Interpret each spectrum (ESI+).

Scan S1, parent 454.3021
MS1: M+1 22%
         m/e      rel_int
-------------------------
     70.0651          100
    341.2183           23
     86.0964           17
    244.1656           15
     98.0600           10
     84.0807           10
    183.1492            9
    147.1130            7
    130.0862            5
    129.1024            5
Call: Likely formula C22H39N5O5 ([M+H]+, ion C22H40N5O5+). Likely class: Polypeptides. Eluted at 633 s. Energy setting: 50.
Assigned peaks: 341.2183 = C16H29N4O4+; 244.1656 = C11H22N3O3+; 183.1492 = C10H19N2O+; 147.1130 = C6H15N2O2+; 130.0862 = C6H12NO2+; 129.1024 = C6H13N2O+; 98.0600 = C5H8NO+; 86.0964 = C5H12N+; 84.0807 = C5H10N+; 70.0651 = C4H8N+
Structure candidates for C22H39N5O5 [M+H]+, most likely first: CCC(C)C(N)C(=O)N1CCCC1C(=O)N1CCCC1C(=O)NC(CCCCN)C(=O)O (in silico): 20%; other: 80%

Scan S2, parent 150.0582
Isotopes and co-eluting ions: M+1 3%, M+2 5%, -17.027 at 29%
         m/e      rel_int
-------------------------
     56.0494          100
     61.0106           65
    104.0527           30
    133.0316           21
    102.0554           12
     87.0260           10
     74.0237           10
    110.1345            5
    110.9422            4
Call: Neutral formula C5H11NO2S ([M+H]+); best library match Methionine, SMILES CSCCC(N)C(=O)O. Regioisomers cannot be ruled out by MS2. Compound class: Carboxylic acids and derivatives. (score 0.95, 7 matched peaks). Eluted at 633 s. Energy setting: 50.
Assigned peaks: 133.0316 = C5H9O2S+ (loss of NH3); 104.0527 = C4H10NS+ (loss of CH2O2); 102.0554 = C4H8NO2+ (loss of CH4S); 87.0260 = C4H7S+ (loss of CH5NO2); 74.0237 = C2H4NO2+ (loss of C3H8S); 61.0106 = C2H5S+ (loss of C3H7NO2); 56.0494 = C3H6N+ (loss of C2H6O2S)

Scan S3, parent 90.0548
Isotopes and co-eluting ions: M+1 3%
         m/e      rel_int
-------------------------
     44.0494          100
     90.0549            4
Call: Ion formula C3H8NO2+; adduct and structure open. Likely class: Carboxylic acids and derivatives. Possibly formed in the source. Eluted at 633 s. Energy setting: 50.
Assigned peaks: 90.0549 = precursor; 44.0494 = C2H6N+ (loss of CH2O2)

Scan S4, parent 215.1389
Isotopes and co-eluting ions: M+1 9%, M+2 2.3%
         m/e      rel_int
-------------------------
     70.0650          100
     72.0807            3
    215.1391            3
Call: C10H18N2O3, [M+H]+: H-Pro-Val-OH or an isomer (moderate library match). CC(C)C(NC(=O)C1CCCN1)C(=O)O. Compound class: Organic acids and derivatives / Carboxylic acids and derivatives. Eluted at 633 s. Energy setting: 50.
Assigned peaks: 215.1391 = precursor; 72.0807 = C4H10N+; 70.0650 = C4H8N+

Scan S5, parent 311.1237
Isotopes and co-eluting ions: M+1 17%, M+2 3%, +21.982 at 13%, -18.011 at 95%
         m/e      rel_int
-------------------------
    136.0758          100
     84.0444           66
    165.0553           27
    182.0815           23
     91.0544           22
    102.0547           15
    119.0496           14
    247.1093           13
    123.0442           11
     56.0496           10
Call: [M+H]+, C14H18N2O6, C(Cc1ccc(O)cc1)(NC(=O)C(N)CCC(=O)O)C(=O)O, alpha-Glutamyl-Tyrosine [level 2]. Compound class: Carboxylic acids and derivatives. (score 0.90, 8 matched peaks). Eluted at 633 s. Energy setting: 50.
Assigned peaks: 182.0815 = C9H12NO3+; 165.0553 = C9H9O3+; 136.0758 = C8H10NO+ tyrosine immonium; 123.0442 = C7H7O2+; 119.0496 = C8H7O+; 102.0547 = C4H8NO2+; 84.0444 = C4H6NO+; 56.0496 = C3H6N+

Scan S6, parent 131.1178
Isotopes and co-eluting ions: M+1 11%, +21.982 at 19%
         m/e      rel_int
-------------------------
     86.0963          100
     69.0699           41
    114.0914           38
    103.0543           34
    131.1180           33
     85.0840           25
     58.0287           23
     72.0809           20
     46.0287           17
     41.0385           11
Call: Likely formula C6H14N2O ([M+H]+, ion C6H15N2O+). Likely class: Carboxylic acids and derivatives. Eluted at 633 s. Energy setting: 50.
Assigned peaks: 131.1180 = precursor; 114.0914 = C6H12NO+ (loss of NH3); 86.0963 = C5H12N+ (loss of CH3NO); 72.0809 = C4H10N+ (loss of C2H5NO); 69.0699 = C5H9+ (loss of CH6N2O); 58.0287 = C2H4NO+ (loss of C4H11N); 46.0287 = CH4NO+ (loss of C5H11N); 41.0385 = C3H5+ (loss of C3H10N2O)
Structure candidates for C6H14N2O [M+H]+, most likely first: N-(5-aminopentyl)formamide, NCCCCCNC=O: 45%; other: 55%

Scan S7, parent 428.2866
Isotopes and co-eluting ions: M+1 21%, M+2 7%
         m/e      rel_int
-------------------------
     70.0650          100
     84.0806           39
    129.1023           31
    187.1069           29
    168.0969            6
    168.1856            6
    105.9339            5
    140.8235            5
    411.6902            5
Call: Likely formula C20H37N5O5 ([M+H]+, ion C20H38N5O5+). Likely class: Polypeptides. Eluted at 633 s. Energy setting: 50.
Assigned peaks: 187.1069 = C8H15N2O3+; 168.0969 = C4H14N3O4+; 129.1023 = C6H13N2O+; 84.0806 = C5H10N+; 70.0650 = C4H8N+

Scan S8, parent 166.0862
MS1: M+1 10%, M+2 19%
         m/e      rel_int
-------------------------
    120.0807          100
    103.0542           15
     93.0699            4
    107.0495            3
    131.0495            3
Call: Putatively Phenylalanine (C9H11NO2, [M+H]+): NC(Cc1ccccc1)C(=O)O. Compound class: Organic acids and derivatives > Carboxylic acids and derivatives. Eluted at 634 s. Energy setting: 50.
Assigned peaks: 131.0495 = C9H7O+ (loss of H2O + NH3); 120.0807 = C8H10N+ (loss of CH2O2); 107.0495 = C7H7O+ (loss of C2H5NO); 103.0542 = C8H7+ (loss of CH5NO2); 93.0699 = C7H9+ (loss of C2H3NO2)

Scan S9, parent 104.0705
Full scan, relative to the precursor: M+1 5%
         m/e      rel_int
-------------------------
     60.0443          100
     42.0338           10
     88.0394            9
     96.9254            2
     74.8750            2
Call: Ion formula C4H10NO2+; adduct and structure open. Eluted at 634 s. Energy setting: 50.
Assigned peaks: 88.0394 = C3H6NO2+ (loss of CH4); 60.0443 = C2H6NO+ (loss of C2H4O); 42.0338 = C2H4N+ (loss of C2H6O2)

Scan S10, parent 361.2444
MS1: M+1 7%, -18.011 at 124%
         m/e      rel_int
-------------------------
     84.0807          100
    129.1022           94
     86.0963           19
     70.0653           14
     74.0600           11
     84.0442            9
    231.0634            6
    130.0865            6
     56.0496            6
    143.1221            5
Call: Likely formula C16H32N4O5 ([M+H]+, ion C16H33N4O5+). Likely class: Polypeptides. Eluted at 634 s. Energy setting: 50.
Assigned peaks: 130.0865 = C6H12NO2+; 129.1022 = C6H13N2O+; 86.0963 = C5H12N+; 84.0807 = C5H10N+; 84.0442 = C4H6NO+; 74.0600 = C3H8NO+; 70.0653 = C4H8N+; 56.0496 = C3H6N+
Structure candidates for C16H32N4O5 [M+H]+, most likely first: Thr-Lys-Leu, CC(C)CC(NC(=O)C(CCCCN)NC(=O)C(N)C(C)O)C(=O)O: 27%; Thr-Lys-Ile, CCC(C)C(NC(=O)C(CCCCN)NC(=O)C(N)C(C)O)C(=O)O: 5%; other: 68%

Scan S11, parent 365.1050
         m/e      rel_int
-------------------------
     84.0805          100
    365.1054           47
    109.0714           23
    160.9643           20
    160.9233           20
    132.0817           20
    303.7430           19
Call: No annotation. Eluted at 634 s. Energy setting: 50.

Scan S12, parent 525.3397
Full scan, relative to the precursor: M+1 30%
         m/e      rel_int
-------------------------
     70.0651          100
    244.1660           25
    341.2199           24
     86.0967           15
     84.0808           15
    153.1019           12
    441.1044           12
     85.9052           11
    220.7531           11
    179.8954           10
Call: Likely formula C25H44N6O6 ([M+H]+, ion C25H45N6O6+). Likely class: Polypeptides. Eluted at 634 s. Energy setting: 50.
Assigned peaks: 341.2199 = C18H31NO5+•; 244.1660 = C11H22N3O3+; 153.1019 = C8H13N2O+; 86.0967 = C5H12N+; 84.0808 = C5H10N+; 70.0651 = C4H8N+
Structure candidates for C25H44N6O6 [M+H]+, most likely first: CCC(C)C(NC(=O)C(C)N)C(=O)N1CCCC1C(=O)N1CCCC1C(=O)NC(CCCCN)C(=O)O (in silico): 15%; CC(C)CC(NC(=O)C(C)N)C(=O)N1CCCC1C(=O)N1CCCC1C(=O)NC(CCCCN)C(=O)O (in silico): 9%; other: 76%

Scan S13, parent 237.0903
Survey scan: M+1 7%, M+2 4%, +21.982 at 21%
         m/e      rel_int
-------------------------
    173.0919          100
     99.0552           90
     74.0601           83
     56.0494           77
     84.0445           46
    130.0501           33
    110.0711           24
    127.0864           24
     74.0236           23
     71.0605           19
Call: Likely formula C8H16N2O4S ([M+H]+, ion C8H17N2O4S+). Likely class: Carboxylic acids and derivatives. Eluted at 635 s. Energy setting: 50.
Assigned peaks: 173.0919 = C7H13N2O3+ (loss of CH4OS); 130.0501 = C5H8NO3+; 127.0864 = C6H11N2O+; 99.0552 = C4H7N2O+; 84.0445 = C4H6NO+; 74.0601 = C3H8NO+; 74.0236 = C2H4NO2+; 71.0605 = C3H7N2+; 56.0494 = C3H6N+
Structure candidates for C8H16N2O4S [M+H]+, most likely first: 2-(2-aminopropanoylamino)-4-methylsulfinylbutanoic acid, CC(N)C(=O)NC(CCS(C)=O)C(=O)O: 17%; CC(NC(=O)C(N)CCS(C)=O)C(=O)O (in silico): 5%; other: 78%

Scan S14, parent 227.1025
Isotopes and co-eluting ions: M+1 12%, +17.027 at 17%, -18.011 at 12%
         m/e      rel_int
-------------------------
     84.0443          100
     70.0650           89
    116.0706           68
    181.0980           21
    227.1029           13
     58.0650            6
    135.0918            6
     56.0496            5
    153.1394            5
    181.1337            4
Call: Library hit: PyroGlu-Pro; C10H14N2O4; [M+H]+; O=C1CCC(C(=O)N2CCCC2C(=O)O)N1. Compound class: Organic acids and derivatives / Carboxylic acids and derivatives. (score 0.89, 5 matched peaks). Eluted at 635 s. Energy setting: 50.
Assigned peaks: 227.1029 = precursor; 181.0980 = C9H13N2O2+ (loss of CH2O2); 135.0918 = C8H11N2+ (loss of C2H4O4); 116.0706 = C5H10NO2+; 84.0443 = C4H6NO+; 70.0650 = C4H8N+ pyrrolinium (proline/pyrrolidine immonium); 56.0496 = C3H6N+

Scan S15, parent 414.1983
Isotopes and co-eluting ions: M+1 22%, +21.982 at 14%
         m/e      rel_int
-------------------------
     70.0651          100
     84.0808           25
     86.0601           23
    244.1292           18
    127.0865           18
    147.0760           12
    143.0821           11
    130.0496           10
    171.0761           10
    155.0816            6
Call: Likely formula C17H27N5O7 ([M+H]+, ion C17H28N5O7+). Likely class: Polypeptides. Eluted at 635 s. Energy setting: 50.
Assigned peaks: 244.1292 = C10H18N3O4+; 171.0761 = C7H11N2O3+; 155.0816 = C7H11N2O2+; 147.0760 = C5H11N2O3+; 143.0821 = C6H11N2O2+; 130.0496 = C5H8NO3+; 127.0865 = C6H11N2O+; 86.0601 = C4H8NO+; 84.0808 = C5H10N+; 70.0651 = C4H8N+

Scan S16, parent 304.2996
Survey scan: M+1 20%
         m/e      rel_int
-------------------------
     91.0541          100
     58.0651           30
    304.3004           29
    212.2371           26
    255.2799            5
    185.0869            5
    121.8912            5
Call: Benzododecinium, CCCCCCCCCCCC[N+](C)(C)Cc1ccccc1 or a close isomer (C21H38N, [M]+). Likely class: Benzene and substituted derivatives. Eluted at 635 s. Energy setting: 50.
Assigned peaks: 304.3004 = precursor; 212.2371 = C14H30N+ (loss of C7H8); 91.0541 = C7H7+; 58.0651 = C3H8N+
Structure candidates for C21H38N [M]+, most likely first: Benzododecinium, CCCCCCCCCCCC[N+](C)(C)Cc1ccccc1: 97%; other: 3%

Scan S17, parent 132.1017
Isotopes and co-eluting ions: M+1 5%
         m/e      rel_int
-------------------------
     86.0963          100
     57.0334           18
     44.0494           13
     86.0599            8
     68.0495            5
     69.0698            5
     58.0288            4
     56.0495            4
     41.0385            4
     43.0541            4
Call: Tentative: Leucine (C6H13NO2, [M+H]+), CC(C)CC(N)C(=O)O, or a close isomer. The isomer Norleucine (CCCCC(N)C(=O)O) fits about as well. Belongs to Organic acids and derivatives / Carboxylic acids and derivatives. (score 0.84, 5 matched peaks). Eluted at 636 s. Energy setting: 50.
Assigned peaks: 86.0963 = C5H12N+ (loss of CH2O2); 69.0698 = C5H9+ (loss of CH5NO2); 44.0494 = C2H6N+ (loss of C4H8O2); 43.0541 = C3H7+ (loss of C3H7NO2); 41.0385 = C3H5+ (loss of C3H9NO2)

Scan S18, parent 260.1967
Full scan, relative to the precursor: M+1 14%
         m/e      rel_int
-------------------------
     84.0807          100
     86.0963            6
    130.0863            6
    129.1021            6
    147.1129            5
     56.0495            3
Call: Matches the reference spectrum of H-Lys-Leu-OH. Formula C12H25N3O3, ion [M+H]+, structure CC(C)CC(NC(=O)C(N)CCCCN)C(=O)O. Regioisomers cannot be ruled out by MS2. (Organic acids and derivatives / Carboxylic acids and derivatives). Eluted at 636 s. Energy setting: 50.
Assigned peaks: 147.1129 = C6H15N2O2+; 130.0863 = C6H12NO2+; 129.1021 = C6H13N2O+; 86.0963 = C5H12N+; 84.0807 = C5H10N+; 56.0495 = C3H6N+

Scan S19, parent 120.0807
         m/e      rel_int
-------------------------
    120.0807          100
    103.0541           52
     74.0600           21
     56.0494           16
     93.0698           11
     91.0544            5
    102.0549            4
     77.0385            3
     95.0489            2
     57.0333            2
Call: Ion formula C8H10N+; adduct and structure open. Possibly formed in the source. Eluted at 636 s. Energy setting: 50.
Assigned peaks: 120.0807 = precursor; 103.0541 = C8H7+ (loss of NH3); 93.0698 = C7H9+ (loss of HCN); 91.0544 = C7H7+ (loss of CH3N); 77.0385 = C6H5+ (loss of C2H5N); 56.0494 = C3H6N+ (loss of C5H4)

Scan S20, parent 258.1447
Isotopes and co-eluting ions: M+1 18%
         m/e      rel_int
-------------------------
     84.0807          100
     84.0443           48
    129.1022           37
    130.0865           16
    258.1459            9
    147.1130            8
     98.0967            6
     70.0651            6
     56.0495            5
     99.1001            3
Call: Ion formula C11H20N3O4+; adduct and structure open. Likely class: Carboxylic acids and derivatives. Eluted at 636 s. Energy setting: 50.
Assigned peaks: 258.1459 = precursor; 147.1130 = C6H15N2O2+; 130.0865 = C6H12NO2+; 129.1022 = C6H13N2O+; 98.0967 = C6H12N+; 84.0807 = C5H10N+; 84.0443 = C4H6NO+; 70.0651 = C4H8N+; 56.0495 = C3H6N+

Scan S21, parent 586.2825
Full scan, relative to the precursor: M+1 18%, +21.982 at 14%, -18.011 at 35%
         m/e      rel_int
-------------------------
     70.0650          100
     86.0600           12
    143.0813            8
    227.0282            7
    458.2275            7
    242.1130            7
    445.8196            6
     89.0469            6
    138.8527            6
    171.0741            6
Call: Likely formula C24H39N7O10 ([M+H]+, ion C24H40N7O10+). Likely class: Polypeptides. Eluted at 636 s. Energy setting: 50.
Assigned peaks: 242.1130 = C10H16N3O4+; 143.0813 = C6H11N2O2+; 86.0600 = C4H8NO+; 70.0650 = C4H8N+

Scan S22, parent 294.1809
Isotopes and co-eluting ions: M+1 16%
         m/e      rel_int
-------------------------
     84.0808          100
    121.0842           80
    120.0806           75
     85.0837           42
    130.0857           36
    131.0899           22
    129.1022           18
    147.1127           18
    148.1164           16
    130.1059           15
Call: Likely formula C15H23N3O3 ([M+H]+, ion C15H24N3O3+). Likely class: Carboxylic acids and derivatives. Eluted at 636 s. Energy setting: 50.
Assigned peaks: 147.1127 = C6H15N2O2+; 130.0857 = C6H12NO2+; 129.1022 = C6H13N2O+; 120.0806 = C8H10N+; 84.0808 = C5H10N+
Structure candidates for C15H23N3O3 [M+H]+, most likely first: phenylalanyllysine, NCCCCC(NC(=O)C(N)Cc1ccccc1)C(=O)O: 45%; Lysylphenylalanine, NCCCCC(N)C(=O)NC(Cc1ccccc1)C(=O)O: 22%; other: 33%

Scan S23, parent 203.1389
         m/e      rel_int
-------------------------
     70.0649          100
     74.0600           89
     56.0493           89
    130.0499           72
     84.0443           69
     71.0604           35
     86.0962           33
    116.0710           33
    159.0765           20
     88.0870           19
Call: Likely formula C9H18N2O3 ([M+H]+, ion C9H19N2O3+). Likely class: Carboxylic acids and derivatives. Eluted at 636 s. Energy setting: 50.
Assigned peaks: 159.0765 = C6H11N2O3+ (loss of C3H8); 130.0499 = C5H8NO3+ (loss of C4H11N); 116.0710 = C5H10NO2+ (loss of C4H9NO); 86.0962 = C5H12N+; 84.0443 = C4H6NO+; 74.0600 = C3H8NO+; 71.0604 = C3H7N2+; 70.0649 = C4H8N+; 56.0493 = C3H6N+

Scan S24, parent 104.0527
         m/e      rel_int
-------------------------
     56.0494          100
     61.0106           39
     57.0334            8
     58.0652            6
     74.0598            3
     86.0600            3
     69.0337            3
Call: Ion formula C4H10NS+; adduct and structure open. Possibly formed in the source. Eluted at 636 s. Energy setting: 50.
Assigned peaks: 61.0106 = C2H5S+ (loss of C2H5N); 58.0652 = C3H8N+ (loss of CH2S); 56.0494 = C3H6N+ (loss of CH4S)

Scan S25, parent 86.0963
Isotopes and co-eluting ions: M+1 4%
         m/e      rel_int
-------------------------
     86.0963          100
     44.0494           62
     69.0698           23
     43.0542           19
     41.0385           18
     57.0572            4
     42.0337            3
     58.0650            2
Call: Ion formula C5H12N+; adduct and structure open. Possibly formed in the source. Eluted at 636 s. Energy setting: 50.
Assigned peaks: 86.0963 = precursor; 69.0698 = C5H9+ (loss of NH3); 44.0494 = C2H6N+ (loss of C3H6); 43.0542 = C3H7+ (loss of C2H5N); 42.0337 = C2H4N+ (loss of C3H8); 41.0385 = C3H5+ (loss of C2H7N)

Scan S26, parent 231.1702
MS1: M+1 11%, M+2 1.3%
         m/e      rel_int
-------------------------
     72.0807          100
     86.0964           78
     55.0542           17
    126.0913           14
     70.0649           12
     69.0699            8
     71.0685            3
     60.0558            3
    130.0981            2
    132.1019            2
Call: Formula C11H22N2O3, ion [M+H]+. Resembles ValylIsoleucine (CCC(C)C(NC(=O)C(N)C(C)C)C(=O)O) but not peak for peak; possibly an isomer. Class: Carboxylic acids and derivatives. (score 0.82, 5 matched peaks). Eluted at 636 s. Energy setting: 50.
Assigned peaks: 132.1019 = C6H14NO2+ (loss of C5H9NO); 86.0964 = C5H12N+; 72.0807 = C4H10N+; 70.0649 = C4H8N+; 55.0542 = C4H7+

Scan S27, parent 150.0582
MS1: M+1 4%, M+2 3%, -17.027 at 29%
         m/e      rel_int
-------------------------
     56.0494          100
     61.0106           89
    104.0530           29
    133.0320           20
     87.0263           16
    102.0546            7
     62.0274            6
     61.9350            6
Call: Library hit: Methionine; C5H11NO2S; [M+H]+; CSCCC(N)C(=O)O. Belongs to Carboxylic acids and derivatives. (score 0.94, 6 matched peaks). Eluted at 637 s. Energy setting: 50.
Assigned peaks: 133.0320 = C5H9O2S+ (loss of NH3); 104.0530 = C4H10NS+ (loss of CH2O2); 102.0546 = C4H8NO2+ (loss of CH4S); 87.0263 = C4H7S+ (loss of CH5NO2); 61.0106 = C2H5S+ (loss of C3H7NO2); 56.0494 = C3H6N+ (loss of C2H6O2S)

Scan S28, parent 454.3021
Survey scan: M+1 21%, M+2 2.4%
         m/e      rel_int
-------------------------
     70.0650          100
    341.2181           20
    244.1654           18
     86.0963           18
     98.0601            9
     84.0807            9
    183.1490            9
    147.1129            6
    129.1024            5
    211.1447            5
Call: Likely formula C22H39N5O5 ([M+H]+, ion C22H40N5O5+). Likely class: Polypeptides. Eluted at 637 s. Energy setting: 50.
Assigned peaks: 341.2181 = C16H29N4O4+; 244.1654 = C11H22N3O3+; 211.1447 = C11H19N2O2+; 183.1490 = C10H19N2O+; 147.1129 = C6H15N2O2+; 129.1024 = C6H13N2O+; 98.0601 = C5H8NO+; 86.0963 = C5H12N+; 84.0807 = C5H10N+; 70.0650 = C4H8N+
Structure candidates for C22H39N5O5 [M+H]+, most likely first: CCC(C)C(N)C(=O)N1CCCC1C(=O)N1CCCC1C(=O)NC(CCCCN)C(=O)O (in silico): 20%; other: 80%

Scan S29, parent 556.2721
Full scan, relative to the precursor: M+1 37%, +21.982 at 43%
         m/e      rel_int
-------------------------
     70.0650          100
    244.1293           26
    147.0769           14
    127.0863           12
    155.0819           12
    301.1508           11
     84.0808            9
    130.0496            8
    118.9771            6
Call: Ion formula C23H38N7O9+; adduct and structure open. Likely class: Polypeptides. Eluted at 638 s. Energy setting: 50.
Assigned peaks: 301.1508 = C12H21N4O5+; 155.0819 = C7H11N2O2+; 147.0769 = C5H11N2O3+; 130.0496 = C5H8NO3+; 127.0863 = C6H11N2O+; 84.0808 = C5H10N+; 70.0650 = C4H8N+

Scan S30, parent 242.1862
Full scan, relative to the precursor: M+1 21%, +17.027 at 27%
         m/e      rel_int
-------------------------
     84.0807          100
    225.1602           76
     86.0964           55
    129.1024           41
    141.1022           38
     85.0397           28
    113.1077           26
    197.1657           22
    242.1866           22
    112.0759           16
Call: Likely formula C12H23N3O2 ([M+H]+, ion C12H24N3O2+). Eluted at 638 s. Energy setting: 50.
Assigned peaks: 242.1866 = precursor; 225.1602 = C12H21N2O2+ (loss of NH3); 141.1022 = C7H13N2O+; 129.1024 = C6H13N2O+; 113.1077 = C6H13N2+; 112.0759 = C6H10NO+; 86.0964 = C5H12N+; 85.0397 = C3H5N2O+; 84.0807 = C5H10N+
Structure candidates for C12H23N3O2 [M+H]+, most likely first: 3-(4-aminobutyl)-6-(2-methylpropyl)piperazine-2,5-dione, CC(C)CC1NC(=O)C(CCCCN)NC1=O: 24%; 3-(4-aminobutyl)-6-[(2S)-butan-2-yl]piperazine-2,5-dione, CCC(C)C1NC(=O)C(CCCCN)NC1=O (in silico): 4%; other: 72%

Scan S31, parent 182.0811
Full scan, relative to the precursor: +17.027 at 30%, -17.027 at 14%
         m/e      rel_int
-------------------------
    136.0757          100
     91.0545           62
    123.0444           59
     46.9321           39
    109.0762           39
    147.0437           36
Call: Ion formula C9H12NO3+; adduct and structure open. Likely class: Carboxylic acids and derivatives. Possibly formed in the source. Eluted at 638 s. Energy setting: 50.
Assigned peaks: 147.0437 = C9H7O2+ (loss of H2O + NH3); 136.0757 = C8H10NO+ (loss of CH2O2); 123.0444 = C7H7O2+ (loss of C2H5NO); 91.0545 = C7H7+ (loss of C2H5NO3)

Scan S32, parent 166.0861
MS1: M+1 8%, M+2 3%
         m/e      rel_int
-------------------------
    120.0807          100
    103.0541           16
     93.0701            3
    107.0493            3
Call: Putatively Phenylalanine (C9H11NO2, [M+H]+): NC(Cc1ccccc1)C(=O)O No standard was run, so an isomer is possible. Belongs to Organic acids and derivatives / Carboxylic acids and derivatives. Eluted at 638 s. Energy setting: 50.
Assigned peaks: 120.0807 = C8H10N+ (loss of CH2O2); 107.0493 = C7H7O+ (loss of C2H5NO); 103.0541 = C8H7+ (loss of CH5NO2); 93.0701 = C7H9+ (loss of C2H3NO2)

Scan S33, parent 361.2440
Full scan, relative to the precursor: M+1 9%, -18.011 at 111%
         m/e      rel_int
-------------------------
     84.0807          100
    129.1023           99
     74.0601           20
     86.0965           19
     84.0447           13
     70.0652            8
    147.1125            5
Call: Likely formula C16H32N4O5 ([M+H]+, ion C16H33N4O5+). Likely class: Polypeptides. Eluted at 639 s. Energy setting: 50.
Assigned peaks: 147.1125 = C6H15N2O2+; 129.1023 = C6H13N2O+; 86.0965 = C5H12N+; 84.0807 = C5H10N+; 84.0447 = C4H6NO+; 74.0601 = C3H8NO+; 70.0652 = C4H8N+
Structure candidates for C16H32N4O5 [M+H]+, most likely first: Thr-Lys-Leu, CC(C)CC(NC(=O)C(CCCCN)NC(=O)C(N)C(C)O)C(=O)O: 27%; Thr-Lys-Ile, CCC(C)C(NC(=O)C(CCCCN)NC(=O)C(N)C(C)O)C(=O)O: 5%; other: 68%

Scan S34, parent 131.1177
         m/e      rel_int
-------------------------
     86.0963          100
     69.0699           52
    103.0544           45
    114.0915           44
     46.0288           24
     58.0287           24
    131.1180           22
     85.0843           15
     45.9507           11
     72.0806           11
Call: Likely formula C6H14N2O ([M+H]+, ion C6H15N2O+). Likely class: Carboxylic acids and derivatives. Eluted at 639 s. Energy setting: 50.
Assigned peaks: 131.1180 = precursor; 114.0915 = C6H12NO+ (loss of NH3); 86.0963 = C5H12N+ (loss of CH3NO); 72.0806 = C4H10N+ (loss of C2H5NO); 69.0699 = C5H9+ (loss of CH6N2O); 58.0287 = C2H4NO+ (loss of C4H11N); 46.0288 = CH4NO+ (loss of C5H11N)
Structure candidates for C6H14N2O [M+H]+, most likely first: N-(5-aminopentyl)formamide, NCCCCCNC=O: 45%; other: 55%

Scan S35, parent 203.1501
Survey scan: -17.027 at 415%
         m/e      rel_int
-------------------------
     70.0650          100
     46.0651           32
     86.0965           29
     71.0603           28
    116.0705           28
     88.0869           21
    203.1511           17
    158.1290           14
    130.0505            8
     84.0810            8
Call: Likely formula C8H18N4O2 ([M+H]+, ion C8H19N4O2+). Likely class: Carboxylic acids and derivatives. Eluted at 639 s. Energy setting: 50.
Assigned peaks: 203.1511 = precursor; 158.1290 = C7H16N3O+ (loss of CH3NO); 116.0705 = C5H10NO2+ (loss of C3H9N3); 88.0869 = C3H10N3+; 86.0965 = C5H12N+; 84.0810 = C5H10N+; 71.0603 = C3H7N2+; 70.0650 = C4H8N+; 46.0651 = C2H8N+

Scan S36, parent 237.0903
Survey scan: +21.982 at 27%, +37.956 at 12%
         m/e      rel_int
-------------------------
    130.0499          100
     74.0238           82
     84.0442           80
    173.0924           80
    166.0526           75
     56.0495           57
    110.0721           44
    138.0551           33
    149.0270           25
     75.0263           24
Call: Likely formula C8H16N2O4S ([M+H]+, ion C8H17N2O4S+). Likely class: Carboxylic acids and derivatives. Eluted at 639 s. Energy setting: 50.
Assigned peaks: 173.0924 = C7H13N2O3+ (loss of CH4OS); 166.0526 = C5H12NO3S+ (loss of C3H5NO); 149.0270 = C5H9O3S+ (loss of C3H8N2O); 138.0551 = C7H8NO2+ (loss of CH9NO2S); 130.0499 = C5H8NO3+; 84.0442 = C4H6NO+; 74.0238 = C2H4NO2+; 56.0495 = C3H6N+
Structure candidates for C8H16N2O4S [M+H]+, most likely first: 2-(2-aminopropanoylamino)-4-methylsulfinylbutanoic acid, CC(N)C(=O)NC(CCS(C)=O)C(=O)O: 28%; other: 72%

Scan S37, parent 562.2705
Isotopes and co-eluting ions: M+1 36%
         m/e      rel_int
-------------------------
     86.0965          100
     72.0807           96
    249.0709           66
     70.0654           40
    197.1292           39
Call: Ion formula C23H40N5O11+; adduct and structure open. Eluted at 640 s. Energy setting: 50.
Assigned peaks: 249.0709 = C8H13N2O7+; 197.1292 = C10H17N2O2+; 86.0965 = C5H12N+; 72.0807 = C4H10N+; 70.0654 = C4H8N+

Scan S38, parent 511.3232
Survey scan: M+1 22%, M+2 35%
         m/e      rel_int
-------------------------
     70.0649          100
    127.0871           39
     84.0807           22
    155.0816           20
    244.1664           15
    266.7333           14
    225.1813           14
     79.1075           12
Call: Ion formula C24H43N6O6+; adduct and structure open. Likely class: Polypeptides. Eluted at 640 s. Energy setting: 50.
Assigned peaks: 225.1813 = C10H21N6+; 155.0816 = C7H11N2O2+; 127.0871 = C6H11N2O+; 84.0807 = C5H10N+; 70.0649 = C4H8N+

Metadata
Species: Escherichia coli
Mass spectrometer: Thermo Orbitrap Exploris 240
Sample: time: 0 h; dose: 4x MIC; strain: clinical isolate; material: culture supernatant
Study: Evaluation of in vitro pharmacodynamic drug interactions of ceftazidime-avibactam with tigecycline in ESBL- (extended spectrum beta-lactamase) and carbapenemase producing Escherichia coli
